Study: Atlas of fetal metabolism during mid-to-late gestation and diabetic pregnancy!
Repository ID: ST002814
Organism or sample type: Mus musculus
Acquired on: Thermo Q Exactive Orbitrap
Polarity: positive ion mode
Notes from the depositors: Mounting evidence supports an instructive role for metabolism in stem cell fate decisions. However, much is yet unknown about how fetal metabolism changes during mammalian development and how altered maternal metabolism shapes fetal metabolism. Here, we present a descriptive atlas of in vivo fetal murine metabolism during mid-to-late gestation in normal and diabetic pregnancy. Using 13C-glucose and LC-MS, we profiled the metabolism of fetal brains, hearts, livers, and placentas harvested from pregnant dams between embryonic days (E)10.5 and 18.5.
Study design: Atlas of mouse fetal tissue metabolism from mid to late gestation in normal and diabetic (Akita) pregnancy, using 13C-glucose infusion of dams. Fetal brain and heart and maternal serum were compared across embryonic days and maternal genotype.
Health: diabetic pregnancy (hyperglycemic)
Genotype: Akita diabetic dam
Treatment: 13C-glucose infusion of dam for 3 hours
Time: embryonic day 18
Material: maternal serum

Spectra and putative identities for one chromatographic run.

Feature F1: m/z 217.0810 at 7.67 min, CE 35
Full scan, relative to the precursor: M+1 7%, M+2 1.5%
{"ms2": [[58.066, 5, "C3H8N+"], [102.055, 100, "C4H8NO2+"], [143.081, 35, "C6H11N2O2+ (loss of C2H2O3)"], [145.097, 5, "C6H13N2O2+ (loss of C2O3)"], [171.076, 10, "C7H11N2O3+ (loss of CH2O2)"], [189.087, 76, "C7H13N2O4+ (loss of CO)"], [217.081, 5, "C8H13N2O5+ precursor"]]}
Annotation: Likely formula C8H12N2O5 ([M+H]+, ion C8H13N2O5+). Likely class: Carboxylic acids and derivatives. Estimated probability 0.86.
Structure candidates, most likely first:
2-[4-(carboxymethyl)-3-oxopiperazin-1-yl]acetic acid, O=C(O)CN1CCN(CC(=O)O)C(=O)C1 as [M+H]+, p=0.22
Ethylenediaminetriacetic acid, O=C(O)CNCCN(CC(=O)O)CC(=O)O as [M+H-H2O]+, p=0.11
something else, p=0.67

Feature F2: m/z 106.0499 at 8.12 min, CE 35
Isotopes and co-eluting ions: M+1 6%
{"ms2": [[60.045, 100, "C2H6NO+ (loss of CH2O2)"], [88.040, 26, "C3H6NO2+ (loss of H2O)"], [106.050, 9, "C3H8NO3+ precursor"]]}
Annotation: SERINE, NC(CO)C(=O)O; C3H7NO3, [M+H]+. No standard was run. Likely class: Carboxylic acids and derivatives. Estimated probability 0.92.
Structure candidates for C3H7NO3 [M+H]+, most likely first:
SERINE, NC(CO)C(=O)O, p=0.92
something else, p=0.08

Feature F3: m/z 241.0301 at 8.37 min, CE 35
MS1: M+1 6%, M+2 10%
{"ms2": [[74.006, 9, "C2H4NS+"], [74.024, 36, "C2H4NO2+"], [120.011, 100, "C3H6NO2S+"], [122.027, 53, "C3H8NO2S+"], [151.983, 95, "C3H6NO2S2+ (loss of C3H7NO2)"], [153.999, 5, "C3H8NO2S2+ (loss of C3H5NO2)"], [171.112, 8], [177.998, 5, "C5H8NO2S2+ (loss of CH5NO2)"], [195.025, 5, "C5H11N2O2S2+ (loss of CH2O2)"], [241.030, 7, "C6H13N2O4S2+ precursor"]]}
Annotation: Cystine, C6H12N2O4S2, [M+H]+, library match (level 2). SMILES NC(CSSCC(N)C(=O)O)C(=O)O. Belongs to Organic acids and derivatives / Carboxylic acids and derivatives.

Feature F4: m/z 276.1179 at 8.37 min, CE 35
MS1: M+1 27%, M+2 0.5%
{"ms2": [[84.045, 31, "C4H6NO+"], [101.071, 9, "C4H9N2O+"], [130.050, 100, "C5H8NO3+"], [147.076, 28, "C5H11N2O3+"], [168.065, 5, "C8H10NO3+"], [196.060, 4, "C9H10NO4+ (loss of CH8N2O2)"]]}
Annotation: C10H17N3O6, seen as [M+H]+. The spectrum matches gamma-Glutamylglutamine, NC(=O)CCC(NC(=O)CCC(N)C(=O)O)C(=O)O (MSI level 2). The isomer Glu-Gln (NC(=O)CCC(NC(=O)C(N)CCC(=O)O)C(=O)O) fits about as well. Class: Organic acids and derivatives / Carboxylic acids and derivatives.

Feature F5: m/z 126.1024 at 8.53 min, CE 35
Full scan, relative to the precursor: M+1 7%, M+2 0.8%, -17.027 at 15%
{"ms2": [[109.076, 100, "C6H9N2+ (loss of NH3)"], [126.102, 39, "C6H12N3+ precursor"]]}
Annotation: Ion formula C6H12N3+; adduct and structure open. Likely class: Organonitrogen compounds. Estimated probability 1.00.

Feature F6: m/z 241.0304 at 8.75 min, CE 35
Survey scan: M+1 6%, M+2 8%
{"ms2": [[74.006, 11, "C2H4NS+"], [74.024, 37, "C2H4NO2+"], [120.011, 100, "C3H6NO2S+"], [122.027, 53, "C3H8NO2S+"], [151.983, 97, "C3H6NO2S2+ (loss of C3H7NO2)"], [153.999, 5, "C3H8NO2S2+ (loss of C3H5NO2)"], [171.112, 4], [177.999, 4, "C5H8NO2S2+ (loss of CH5NO2)"], [241.030, 5, "C6H13N2O4S2+ precursor"]]}
Annotation: C6H12N2O4S2, seen as [M+H]+. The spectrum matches Cystine, NC(CSSCC(N)C(=O)O)C(=O)O (MSI level 2). Compound class: Carboxylic acids and derivatives.

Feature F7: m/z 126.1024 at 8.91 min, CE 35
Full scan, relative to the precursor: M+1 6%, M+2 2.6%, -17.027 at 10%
{"ms2": [[109.076, 100, "C6H9N2+ (loss of NH3)"], [126.102, 39, "C6H12N3+ precursor"]]}
Annotation: Ion formula C6H12N3+; adduct and structure open. Likely class: Organonitrogen compounds. Estimated probability 1.00.

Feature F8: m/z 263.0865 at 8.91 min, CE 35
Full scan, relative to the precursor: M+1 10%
{"ms2": [[102.055, 7, "C4H8NO2+"], [130.050, 100, "C5H8NO3+"]]}
Annotation: Likely formula C9H14N2O7 ([M+H]+, ion C9H15N2O7+). Likely class: Carboxylic acids and derivatives. Estimated probability 0.98.
Structure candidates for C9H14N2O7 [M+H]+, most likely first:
O=CN(CCN(CC(=O)O)CC(=O)O)CC(=O)O (in silico), p=0.21
something else, p=0.79

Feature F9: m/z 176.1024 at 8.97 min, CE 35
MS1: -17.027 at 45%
{"ms2": [[54.075, 18], [70.066, 26, "C4H8N+"], [74.898, 17], [102.050, 20], [102.056, 73, "C4H8NO2+ (loss of C2H6N2O)"], [106.084, 21], [113.071, 63, "C5H9N2O+ (loss of CH5NO2)"], [116.870, 23], [130.050, 41, "C5H8NO3+ (loss of CH6N2)"], [159.076, 100, "C6H11N2O3+ (loss of NH3)"]]}
Annotation: Likely formula C6H13N3O3 ([M+H]+, ion C6H14N3O3+). Likely class: Carboxylic acids and derivatives. Estimated probability 0.91.
Structure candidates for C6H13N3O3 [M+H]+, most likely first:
4-amino-2-[(2-aminoacetyl)amino]butanoic acid, NCCC(NC(=O)CN)C(=O)O (in silico), p=0.10
5-amino-2-(aminomethylamino)-5-oxopentanoic acid, NCNC(CCC(N)=O)C(=O)O, p=0.06
Citrulline, NC(=O)NCCCC(N)C(=O)O, p=0.06
something else, p=0.78

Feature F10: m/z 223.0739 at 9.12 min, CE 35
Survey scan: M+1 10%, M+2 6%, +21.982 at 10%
{"ms2": [[88.022, 34, "C3H6NS+"], [134.027, 100, "C4H8NO2S+ (loss of C3H7NO2)"], [149.024, 8]]}
Annotation: Cystathionine, NC(CCSCC(N)C(=O)O)C(=O)O; C7H14N2O4S, [M+H]+. No standard was run. Likely class: Carboxylic acids and derivatives. Estimated probability 0.91.
Structure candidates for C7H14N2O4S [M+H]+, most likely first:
Cystathionine, NC(CCSCC(N)C(=O)O)C(=O)O, p=0.91
something else, p=0.09

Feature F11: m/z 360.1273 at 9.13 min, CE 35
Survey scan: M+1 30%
{"ms2": [[54.002, 5], [57.929, 6], [70.959, 5], [85.029, 24, "C4H5O2+"], [91.040, 16, "C3H7O3+"], [97.029, 9, "C5H5O2+"], [113.024, 10, "C5H5O3+"], [121.065, 100, "C8H9O+"], [127.039, 7, "C6H7O3+"], [131.034, 11, "C5H7O4+"], [141.017, 44, "C6H5O4+"], [145.050, 16, "C6H9O4+"], [159.029, 10, "C6H7O5+"], [167.071, 11, "C9H11O3+"], [313.890, 8]]}
Annotation: Likely formula C15H18O9 ([M+NH4]+, ion C15H22NO9+). Likely class: Organooxygen compounds. Estimated probability 0.94.

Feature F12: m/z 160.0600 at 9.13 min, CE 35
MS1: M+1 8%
{"ms2": [[56.050, 4, "C3H6N+"], [60.045, 8, "C2H6NO+"], [74.061, 14, "C3H8NO+ (loss of C3H2O3)"], [86.060, 33, "C4H8NO+ (loss of C2H2O3)"], [88.040, 22, "C3H6NO2+ (loss of C3H4O2)"], [102.055, 12, "C4H8NO2+ (loss of C2H2O2)"], [114.055, 34, "C5H8NO2+ (loss of CH2O2)"], [132.065, 100, "C5H10NO3+ (loss of CO)"], [160.060, 20, "C6H10NO4+ precursor"]]}
Annotation: Ion formula C6H10NO4+; adduct and structure open. Likely class: Carboxylic acids and derivatives. May be an in-source fragment. Estimated probability 1.00.
